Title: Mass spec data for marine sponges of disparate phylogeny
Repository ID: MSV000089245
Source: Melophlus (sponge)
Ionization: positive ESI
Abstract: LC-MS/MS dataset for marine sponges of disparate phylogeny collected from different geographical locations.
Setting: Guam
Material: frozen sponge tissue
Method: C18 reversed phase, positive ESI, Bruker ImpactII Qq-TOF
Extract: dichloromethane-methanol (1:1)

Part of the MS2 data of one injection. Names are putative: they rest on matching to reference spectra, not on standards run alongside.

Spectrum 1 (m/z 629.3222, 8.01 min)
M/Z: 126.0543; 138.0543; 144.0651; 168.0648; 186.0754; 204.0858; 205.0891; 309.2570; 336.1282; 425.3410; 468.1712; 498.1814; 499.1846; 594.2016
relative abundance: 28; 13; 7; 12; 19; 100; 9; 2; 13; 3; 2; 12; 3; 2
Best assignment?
Unknown.

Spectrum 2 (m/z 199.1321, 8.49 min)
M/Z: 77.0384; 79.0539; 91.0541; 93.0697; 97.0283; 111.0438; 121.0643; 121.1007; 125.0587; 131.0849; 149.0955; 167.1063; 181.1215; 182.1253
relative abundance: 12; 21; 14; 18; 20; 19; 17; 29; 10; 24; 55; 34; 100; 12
label: C6H5+ (loss of C5H14O3); C6H7+ (loss of C5H12O3); C7H7+ (loss of C4H12O3); C7H9+ (loss of C4H10O3); C5H5O2+ (loss of C6H14O); C6H7O2+ (loss of C5H12O); C8H9O+ (loss of C3H10O2); C9H13+ (loss of C2H6O3); C7H9O2+ (loss of C4H10O); C10H11+ (loss of CH8O3); C10H13O+ (loss of CH6O2); C10H15O2+ (loss of CH4O); C11H17O2+ (loss of H2O); -
Best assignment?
The ion is C11H19O3+. Confidence 1.00.

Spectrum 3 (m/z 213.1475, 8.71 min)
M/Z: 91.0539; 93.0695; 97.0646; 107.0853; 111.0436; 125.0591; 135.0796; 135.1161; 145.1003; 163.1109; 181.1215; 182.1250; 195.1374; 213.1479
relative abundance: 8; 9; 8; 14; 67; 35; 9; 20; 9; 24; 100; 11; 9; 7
label: C7H7+ (loss of C5H14O3); C7H9+ (loss of C5H12O3); C6H9O+ (loss of C6H12O2); C8H11+ (loss of C4H10O3); C6H7O2+ (loss of C6H14O); C7H9O2+ (loss of C5H12O); C9H11O+ (loss of C3H10O2); C10H15+ (loss of C2H6O3); C11H13+ (loss of CH8O3); C11H15O+ (loss of CH6O2); C11H17O2+ (loss of CH4O); -; C12H19O2+ (loss of H2O); precursor
Best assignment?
The ion is C12H21O3+. Confidence 1.00.

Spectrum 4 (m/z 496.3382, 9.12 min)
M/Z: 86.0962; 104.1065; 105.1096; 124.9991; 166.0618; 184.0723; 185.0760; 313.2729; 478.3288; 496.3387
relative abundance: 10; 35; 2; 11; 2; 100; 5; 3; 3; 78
label: C5H12N+; C5H14NO+; -; C2H6O4P+; -; C5H15NO4P+; -; -; -; precursor
Which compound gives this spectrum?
Fragments are those of a lysophosphatidylcholine. Mass fits LPC 16:0, C24H50NO7P, as [M+H]+. Branching and the place of the chain on the backbone are not determined.

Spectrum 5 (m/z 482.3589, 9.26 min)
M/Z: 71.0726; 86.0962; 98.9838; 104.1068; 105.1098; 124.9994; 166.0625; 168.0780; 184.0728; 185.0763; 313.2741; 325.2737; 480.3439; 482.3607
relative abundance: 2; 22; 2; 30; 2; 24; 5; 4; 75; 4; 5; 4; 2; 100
label: -; C5H12N+; H4O4P+; C5H14NO+; -; C2H6O4P+; C5H13NO3P+; -; C5H15NO4P+; -; -; -; -; precursor
What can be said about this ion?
Tentative: LPC O-16:0 (C24H52NO6P, [M+H]+). Compound class: ether lysophosphatidylcholine.

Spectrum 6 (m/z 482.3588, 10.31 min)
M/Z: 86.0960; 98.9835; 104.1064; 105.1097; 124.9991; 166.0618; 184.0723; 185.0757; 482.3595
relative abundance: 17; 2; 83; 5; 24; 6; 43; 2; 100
label: C5H12N+; H4O4P+; C5H14NO+; -; C2H6O4P+; C5H13NO3P+; C5H15NO4P+; -; precursor
What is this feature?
Lipid LPC O-16:0 (C24H52NO6P, [M+H]+), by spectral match. Compound class: ether lysophosphatidylcholine.

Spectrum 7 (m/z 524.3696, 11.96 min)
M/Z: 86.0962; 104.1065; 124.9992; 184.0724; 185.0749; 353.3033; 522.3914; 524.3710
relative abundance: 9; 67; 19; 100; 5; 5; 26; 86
label: C5H12N+; C5H14NO+; C2H6O4P+; C5H15NO4P+; -; C22H41O3+ (loss of C4H14NO4P); -; precursor
What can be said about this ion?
LPC 18:0, C26H54NO7P, [M+H]+; lysophosphatidylcholine by its class-specific fragments.

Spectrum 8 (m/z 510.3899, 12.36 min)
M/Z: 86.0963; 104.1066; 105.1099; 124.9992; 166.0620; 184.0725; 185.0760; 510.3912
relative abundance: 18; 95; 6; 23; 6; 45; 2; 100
label: C5H12N+; C5H14NO+; -; C2H6O4P+; C5H13NO3P+; C5H15NO4P+; -; precursor
What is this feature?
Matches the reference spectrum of LPC O-18:0: C26H56NO6P, ion [M+H]+. Class: ether lysophosphatidylcholine.

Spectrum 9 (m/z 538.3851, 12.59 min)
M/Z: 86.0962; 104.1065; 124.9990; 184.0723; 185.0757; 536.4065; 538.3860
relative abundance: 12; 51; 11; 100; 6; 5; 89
label: C5H12N+; C5H14NO+; C2H6O4P+; C5H15NO4P+; -; -; precursor
Best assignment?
lysophosphatidylcholine; LPC 19:0; C27H56NO7P; [M+H]+. Branching and the place of the chain on the backbone are not determined.

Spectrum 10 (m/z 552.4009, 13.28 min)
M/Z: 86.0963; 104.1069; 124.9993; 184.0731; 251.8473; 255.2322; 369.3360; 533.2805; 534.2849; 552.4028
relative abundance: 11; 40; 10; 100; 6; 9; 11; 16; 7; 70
label: C5H12N+; C5H14NO+; C2H6O4P+; C5H15NO4P+; -; C16H31O2+; C23H45O3+ (loss of C5H14NO4P); -; -; precursor
Best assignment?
Level 3: LPC 20:0 | C28H58NO7P | [M+H]+.

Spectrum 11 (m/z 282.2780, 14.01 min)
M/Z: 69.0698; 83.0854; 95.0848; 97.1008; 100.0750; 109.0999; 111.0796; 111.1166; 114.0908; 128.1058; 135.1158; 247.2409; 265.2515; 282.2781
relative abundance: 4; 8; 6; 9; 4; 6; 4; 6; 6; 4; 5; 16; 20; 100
label: -; C6H11+ (loss of C12H25NO); C7H11+ (loss of C11H25NO); C7H13+ (loss of C11H23NO); C5H10NO+ (loss of C13H26); C8H13+ (loss of C10H23NO); C7H11O+ (loss of C11H25N); C8H15+ (loss of C10H21NO); C6H12NO+ (loss of C12H24); C7H14NO+ (loss of C11H22); C10H15+ (loss of C8H21NO); C18H31+ (loss of H2O + NH3); C18H33O+ (loss of NH3); precursor
What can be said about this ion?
Lipid FA 18:1 amide (C18H35NO, [M+H]+), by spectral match. Compound class: fatty acid amide.

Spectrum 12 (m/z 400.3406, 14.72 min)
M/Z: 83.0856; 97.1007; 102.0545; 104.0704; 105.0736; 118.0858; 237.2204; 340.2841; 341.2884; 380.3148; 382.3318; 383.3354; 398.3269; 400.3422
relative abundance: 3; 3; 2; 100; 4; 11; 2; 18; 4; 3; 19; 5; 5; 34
label: -; -; -; C4H10NO2+; -; C5H12NO2+; -; C20H38NO3+ (loss of C3H8O); -; -; C23H44NO3+ (loss of H2O); -; -; precursor
Best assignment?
The ion is C23H46NO4+. Confidence 1.00.

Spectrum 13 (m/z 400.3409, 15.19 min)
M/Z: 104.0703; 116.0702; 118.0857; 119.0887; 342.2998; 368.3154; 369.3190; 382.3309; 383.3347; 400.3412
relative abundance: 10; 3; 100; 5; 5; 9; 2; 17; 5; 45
label: C4H10NO2+; -; C5H12NO2+; -; C20H40NO3+ (loss of C3H6O); C22H42NO3+ (loss of CH4O); -; C23H44NO3+ (loss of H2O); -; precursor
Annotation?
The ion is C23H46NO4+. Likely class: Carboxylic acids and derivatives. Confidence 1.00.

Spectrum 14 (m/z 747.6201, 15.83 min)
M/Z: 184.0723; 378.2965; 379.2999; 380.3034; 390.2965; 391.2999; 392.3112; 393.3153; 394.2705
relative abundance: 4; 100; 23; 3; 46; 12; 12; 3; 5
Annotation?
Not annotated.

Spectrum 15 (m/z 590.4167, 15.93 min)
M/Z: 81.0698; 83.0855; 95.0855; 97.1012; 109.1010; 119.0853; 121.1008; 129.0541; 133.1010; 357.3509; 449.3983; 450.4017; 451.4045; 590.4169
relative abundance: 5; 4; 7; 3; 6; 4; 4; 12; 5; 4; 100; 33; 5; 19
label: C6H9+; C6H11+; C7H11+; -; C8H13+; -; -; C6H9O3+; C10H13+; C26H45+; C29H53O3+ (loss of C2H8NO4P); -; -; precursor
Which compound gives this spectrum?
The ion is C31H61NO7P+. Likely class: Glycerophospholipids. Confidence 0.95.

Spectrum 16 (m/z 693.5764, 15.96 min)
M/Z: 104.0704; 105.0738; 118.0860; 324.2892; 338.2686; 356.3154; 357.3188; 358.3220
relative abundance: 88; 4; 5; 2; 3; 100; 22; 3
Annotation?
No confident match or formula.

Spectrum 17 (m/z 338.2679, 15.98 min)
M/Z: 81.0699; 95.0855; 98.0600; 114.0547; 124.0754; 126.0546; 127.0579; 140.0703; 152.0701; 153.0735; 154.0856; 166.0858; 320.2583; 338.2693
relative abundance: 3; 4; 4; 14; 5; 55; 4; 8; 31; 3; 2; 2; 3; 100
label: C6H9+; C7H11+; C5H8NO+; C5H8NO2+; C7H10NO+; C6H8NO2+; -; C7H10NO2+ (loss of C13H26O); C8H10NO2+ (loss of C12H26O); -; C8H12NO2+ (loss of C12H24O); C9H12NO2+ (loss of C11H24O); C20H34NO2+ (loss of H2O); precursor
Which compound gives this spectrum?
[M+H]+ of C20H35NO3; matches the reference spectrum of CCCCCCCCCCCCCC(=O)c1c(O)c(C)n(C)c1O. Branching and double-bond position are not determined by this spectrum.

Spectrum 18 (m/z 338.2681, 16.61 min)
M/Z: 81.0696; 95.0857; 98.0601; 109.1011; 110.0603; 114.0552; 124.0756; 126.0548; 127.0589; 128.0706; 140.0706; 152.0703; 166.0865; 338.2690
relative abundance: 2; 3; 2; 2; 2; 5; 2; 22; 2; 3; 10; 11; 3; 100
label: C6H9+; C7H11+; C5H8NO+; C8H13+; C6H8NO+; C5H8NO2+; C7H10NO+; C6H8NO2+; -; C6H10NO2+; C7H10NO2+ (loss of C13H26O); C8H10NO2+ (loss of C12H26O); C9H12NO2+ (loss of C11H24O); precursor
What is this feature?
C20H35NO3, [M+H]+, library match (level 2). SMILES CCCCCCCCCCCCCC(=O)c1c(O)c(C)n(C)c1O Branching and double-bond position are not determined by this spectrum.

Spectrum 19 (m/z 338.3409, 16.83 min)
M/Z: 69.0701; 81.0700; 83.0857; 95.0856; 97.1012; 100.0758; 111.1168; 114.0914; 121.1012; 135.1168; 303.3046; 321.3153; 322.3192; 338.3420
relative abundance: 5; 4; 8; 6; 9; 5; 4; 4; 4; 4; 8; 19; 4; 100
label: C5H9+; C6H9+; C6H11+; C7H11+; C7H13+; C5H10NO+; C8H15+; C6H12NO+; C9H13+; C10H15+; C22H39+ (loss of H2O + NH3); C22H41O+ (loss of NH3); -; precursor
What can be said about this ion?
C22H44NO+; most likely C22H43NO as [M+H]+. No structure assigned. Likely class: Fatty Acyls. Confidence 0.98.

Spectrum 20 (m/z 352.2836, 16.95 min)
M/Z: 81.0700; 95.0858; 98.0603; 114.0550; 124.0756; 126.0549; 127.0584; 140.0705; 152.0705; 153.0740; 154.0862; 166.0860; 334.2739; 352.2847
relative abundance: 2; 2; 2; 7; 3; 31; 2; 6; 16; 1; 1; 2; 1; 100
label: C6H9+; C7H11+; C5H8NO+; C5H8NO2+; C7H10NO+; C6H8NO2+; -; C7H10NO2+; C8H10NO2+; -; C8H12NO2+ (loss of C13H26O); C9H12NO2+ (loss of C12H26O); C21H36NO2+ (loss of H2O); precursor
Best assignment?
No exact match. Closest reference: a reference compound, CCCCCCCCCCCCCC(=O)c1c(O)c(C)n(C)c1O ([M+H]+ 338.2690), shifted by +14.0157 (+CH2). That gives C21H37NO3 ([M+H]+). Probably one more CH2 (methylated form or homolog); the site is not known.

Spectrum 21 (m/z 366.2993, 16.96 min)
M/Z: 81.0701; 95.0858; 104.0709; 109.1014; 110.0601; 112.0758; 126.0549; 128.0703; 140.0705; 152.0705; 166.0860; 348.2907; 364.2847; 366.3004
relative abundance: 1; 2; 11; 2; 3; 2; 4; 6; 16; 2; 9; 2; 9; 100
label: C6H9+; C7H11+; -; C8H13+; C6H8NO+; C6H10NO+; C6H8NO2+; C6H10NO2+; C7H10NO2+; C8H10NO2+; C9H12NO2+; -; -; precursor
Which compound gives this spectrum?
[M+H]+ of C22H39NO3; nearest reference CCCCCCCCCCCCCCCC(=O)c1c(O)c(C)n(C)c1O, or a close isomer. Branching and double-bond position are not determined by this spectrum.

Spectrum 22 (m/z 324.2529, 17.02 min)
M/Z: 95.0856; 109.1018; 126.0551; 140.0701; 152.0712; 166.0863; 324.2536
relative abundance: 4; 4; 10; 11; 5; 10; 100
label: C7H11+; C8H13+; C6H8NO2+ (loss of C13H26O); C7H10NO2+ (loss of C12H24O); C8H10NO2+ (loss of C11H24O); C9H12NO2+ (loss of C10H22O); precursor
Annotation?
C19H34NO3+; most likely C19H33NO3 as [M+H]+. No structure assigned. Confidence 0.90.
Possible structures for C19H33NO3 [M+H]+ (probability): 0.15 Melophlin O, CCC(C)CCCCCCCCC(O)=C1C(=O)C(C)N(C)C1=O; 0.12 Melophlin N, CC(C)CCCCCCCCCC(O)=C1C(=O)C(C)N(C)C1=O; 0.09 Melophlin C, CCCCCCCC(C)CCCC(O)=C1C(=O)C(C)N(C)C1=O; 0.06 melophlin B, CCCCCCCCC(C)CCC(O)=C1C(=O)C(C)N(C)C1=O; 0.58 none of these

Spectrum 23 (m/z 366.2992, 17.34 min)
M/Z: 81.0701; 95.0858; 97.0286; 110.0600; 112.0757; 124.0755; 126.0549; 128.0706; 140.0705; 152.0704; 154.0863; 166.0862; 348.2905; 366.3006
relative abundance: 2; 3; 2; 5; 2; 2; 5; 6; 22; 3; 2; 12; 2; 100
label: C6H9+; C7H11+; C5H5O2+; C6H8NO+; C6H10NO+; C7H10NO+; C6H8NO2+; C6H10NO2+; C7H10NO2+; C8H10NO2+; C8H12NO2+; C9H12NO2+; C22H38NO2+ (loss of H2O); precursor
Which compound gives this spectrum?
Level 3: C22H39NO3 | [M+H]+ | c1(O)c(C(=O)CCCCCCCCCCCCCCC)c(O)c(C)n1C or isomer Chain isomers are possible.

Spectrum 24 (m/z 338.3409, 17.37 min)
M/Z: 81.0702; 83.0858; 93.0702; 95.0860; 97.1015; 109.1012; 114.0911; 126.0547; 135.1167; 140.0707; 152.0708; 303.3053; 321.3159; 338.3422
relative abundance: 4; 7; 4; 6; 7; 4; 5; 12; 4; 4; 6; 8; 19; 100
label: C6H9+; C6H11+; C7H9+; C7H11+; C7H13+; C8H13+; C6H12NO+; -; C10H15+; -; -; C22H39+ (loss of H2O + NH3); C22H41O+ (loss of NH3); precursor
Identity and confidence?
C22H44NO+; most likely C22H43NO as [M+H]+. No structure assigned. Likely class: Fatty Acyls. Confidence 0.96.

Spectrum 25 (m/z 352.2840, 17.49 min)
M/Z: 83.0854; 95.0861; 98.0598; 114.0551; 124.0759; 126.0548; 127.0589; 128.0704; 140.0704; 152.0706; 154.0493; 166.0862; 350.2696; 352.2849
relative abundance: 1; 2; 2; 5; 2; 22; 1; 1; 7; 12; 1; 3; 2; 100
label: C6H11+; C7H11+; C5H8NO+; C5H8NO2+; C7H10NO+; C6H8NO2+; -; C6H10NO2+; C7H10NO2+; C8H10NO2+; C7H8NO3+ (loss of C14H30); C9H12NO2+ (loss of C12H26O); -; precursor
Best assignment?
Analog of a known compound (CCCCCCCCCCCCCC(=O)c1c(O)c(C)n(C)c1O); mass difference +14.0157, +CH2. Likely C21H37NO3, observed as [M+H]+. Probably one more CH2 (methylated form or homolog); the site is not known.

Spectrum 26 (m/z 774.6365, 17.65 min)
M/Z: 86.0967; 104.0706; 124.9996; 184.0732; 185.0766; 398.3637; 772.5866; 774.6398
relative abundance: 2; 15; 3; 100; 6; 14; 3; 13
label: -; C4H10NO2+; -; C5H15NO4P+; -; C24H48NO3+; -; precursor
Annotation?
Level 3: PC O-36:1 | C44H88NO7P | [M+H]+.

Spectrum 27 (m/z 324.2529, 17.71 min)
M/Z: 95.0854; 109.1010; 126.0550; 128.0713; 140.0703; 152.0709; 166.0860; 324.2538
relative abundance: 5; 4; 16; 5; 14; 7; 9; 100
label: C7H11+; C8H13+; C6H8NO2+ (loss of C13H26O); C6H10NO2+ (loss of C13H24O); C7H10NO2+ (loss of C12H24O); C8H10NO2+ (loss of C11H24O); C9H12NO2+ (loss of C10H22O); precursor
Best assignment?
C19H34NO3+; most likely C19H33NO3 as [M+H]+. No structure assigned. Likely class: Pyrrolidines. Confidence 0.94.
Possible structures for C19H33NO3 [M+H]+ (probability): 0.15 Melophlin O, CCC(C)CCCCCCCCC(O)=C1C(=O)C(C)N(C)C1=O; 0.12 Melophlin N, CC(C)CCCCCCCCCC(O)=C1C(=O)C(C)N(C)C1=O; 0.09 Melophlin C, CCCCCCCC(C)CCCC(O)=C1C(=O)C(C)N(C)C1=O; 0.06 melophlin B, CCCCCCCCC(C)CCC(O)=C1C(=O)C(C)N(C)C1=O; 0.58 none of these

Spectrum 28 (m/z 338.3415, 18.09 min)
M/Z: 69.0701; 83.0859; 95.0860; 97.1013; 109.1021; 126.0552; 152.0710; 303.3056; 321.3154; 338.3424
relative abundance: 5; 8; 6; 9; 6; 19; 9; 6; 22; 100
label: C5H9+; C6H11+; C7H11+; C7H13+; -; -; -; -; C22H41O+ (loss of NH3); precursor
What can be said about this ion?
The ion is C22H44NO+. Confidence 0.99.

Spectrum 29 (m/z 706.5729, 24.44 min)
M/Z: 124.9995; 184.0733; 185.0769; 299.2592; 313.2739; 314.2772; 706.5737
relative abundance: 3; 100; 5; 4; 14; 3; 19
label: -; C5H15NO4P+; -; -; C19H37O3+; -; precursor
What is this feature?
ether phosphatidylcholine; PC O-31:0; C39H80NO7P; [M+H]+.

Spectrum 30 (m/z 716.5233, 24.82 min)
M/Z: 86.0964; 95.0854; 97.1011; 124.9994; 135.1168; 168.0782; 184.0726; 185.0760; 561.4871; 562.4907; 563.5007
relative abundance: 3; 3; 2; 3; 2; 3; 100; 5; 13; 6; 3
label: -; -; -; -; -; -; C5H15NO4P+; -; C36H65O4+ (loss of C3H10NO4P); -; -
Which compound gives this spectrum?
The ion is C39H75NO8P+. Likely class: Glycerophospholipids. Confidence 0.98.
